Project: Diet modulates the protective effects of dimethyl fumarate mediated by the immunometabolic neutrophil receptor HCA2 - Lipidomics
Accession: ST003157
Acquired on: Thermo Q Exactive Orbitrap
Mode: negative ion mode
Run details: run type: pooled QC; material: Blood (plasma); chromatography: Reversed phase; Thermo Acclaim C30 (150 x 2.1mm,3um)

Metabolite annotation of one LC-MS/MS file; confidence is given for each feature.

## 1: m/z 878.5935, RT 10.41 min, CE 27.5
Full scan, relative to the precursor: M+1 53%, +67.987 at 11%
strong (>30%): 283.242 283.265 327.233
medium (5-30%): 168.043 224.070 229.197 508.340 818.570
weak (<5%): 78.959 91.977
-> phosphatidylcholine; PC 18:0_22:6; C48H84NO8P; [M+HCOO]-.

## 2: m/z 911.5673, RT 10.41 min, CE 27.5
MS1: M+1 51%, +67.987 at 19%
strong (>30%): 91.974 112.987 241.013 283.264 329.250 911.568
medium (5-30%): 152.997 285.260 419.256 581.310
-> Peaks explained: 329.250 C22H33O2-, 283.264 C18H35O2-, 241.013 C6H10O8P-, 112.987 C4HO4-. Lipid: PI 18:0_22:5 (C49H85O13P, [M-H]-). Chain lengths come from the fragments; sn-positions and double-bond positions are open.

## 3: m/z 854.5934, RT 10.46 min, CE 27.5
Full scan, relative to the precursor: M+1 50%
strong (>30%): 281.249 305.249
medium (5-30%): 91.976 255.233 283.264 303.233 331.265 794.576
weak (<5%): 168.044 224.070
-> Head-group and chain ions give phosphatidylcholine: PC 18:1_20:3, C46H84NO8P, [M+HCOO]-.

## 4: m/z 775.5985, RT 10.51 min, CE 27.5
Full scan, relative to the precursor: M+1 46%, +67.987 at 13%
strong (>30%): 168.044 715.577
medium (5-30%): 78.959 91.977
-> sphingomyelin; SM 36:1;O2; C41H83N2O6P; [M+HCOO]-.

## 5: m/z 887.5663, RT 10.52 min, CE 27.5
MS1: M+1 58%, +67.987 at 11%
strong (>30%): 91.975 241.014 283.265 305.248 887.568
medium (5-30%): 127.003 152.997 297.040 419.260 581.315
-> Peaks explained: 305.248 C20H33O2-, 283.265 C18H35O2-. phosphatidylinositol; PI 18:0_20:3; C47H85O13P; [M-H]-. Double-bond positions are not determined.

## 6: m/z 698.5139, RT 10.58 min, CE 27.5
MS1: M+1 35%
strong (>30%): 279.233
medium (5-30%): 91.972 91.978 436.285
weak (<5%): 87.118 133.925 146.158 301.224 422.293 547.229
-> Ion C39H73NO7P-, likely [M-H]- of C39H74NO7P; structure open. Class: Glycerophospholipids.

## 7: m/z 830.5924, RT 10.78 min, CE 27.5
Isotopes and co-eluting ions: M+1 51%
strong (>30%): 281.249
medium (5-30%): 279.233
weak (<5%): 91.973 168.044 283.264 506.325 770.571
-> PC 18:1_18:1, C44H84NO8P, [M+HCOO]-; phosphatidylcholine by its class-specific fragments. Chain lengths come from the fragments; sn-positions and double-bond positions are open.

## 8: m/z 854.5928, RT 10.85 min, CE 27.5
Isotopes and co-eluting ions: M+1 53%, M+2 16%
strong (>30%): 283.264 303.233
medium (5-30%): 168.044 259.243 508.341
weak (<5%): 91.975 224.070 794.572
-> Level 3: PC 18:0_20:4 | C46H84NO8P | [M+HCOO]-.

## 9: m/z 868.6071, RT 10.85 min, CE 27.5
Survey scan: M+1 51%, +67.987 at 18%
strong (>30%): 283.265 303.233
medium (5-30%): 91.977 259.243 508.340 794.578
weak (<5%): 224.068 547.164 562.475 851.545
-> [M+CH3COO]- of PC 18:0_20:4, C46H84NO8P (rule-based lipid annotation). Chain lengths come from the fragments; sn-positions and double-bond positions are open.

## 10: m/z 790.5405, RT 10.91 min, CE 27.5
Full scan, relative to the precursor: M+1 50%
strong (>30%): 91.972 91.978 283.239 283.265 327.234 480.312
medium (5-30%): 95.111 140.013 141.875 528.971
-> Fragment formulas: 283.265 C18H35O2-, 140.013 C2H7NO4P-. Lipid: PE 18:0_22:6 (C45H78NO8P, [M-H]-).

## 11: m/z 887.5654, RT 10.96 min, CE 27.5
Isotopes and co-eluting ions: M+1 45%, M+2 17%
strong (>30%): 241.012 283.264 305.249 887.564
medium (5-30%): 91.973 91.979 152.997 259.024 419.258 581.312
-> Fragments are those of a phosphatidylinositol. Mass fits PI 18:0_20:3, C47H85O13P, as [M-H]-.

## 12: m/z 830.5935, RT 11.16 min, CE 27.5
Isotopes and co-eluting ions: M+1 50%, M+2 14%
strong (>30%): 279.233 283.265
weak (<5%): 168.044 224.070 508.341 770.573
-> Assigned ions: 770.573 C43H81NO8P-, 508.341 C25H51NO7P-, 283.265 C18H35O2-, 279.233 C18H31O2-. Level 3: PC 18:0_18:2 | C44H84NO8P | [M+HCOO]-.
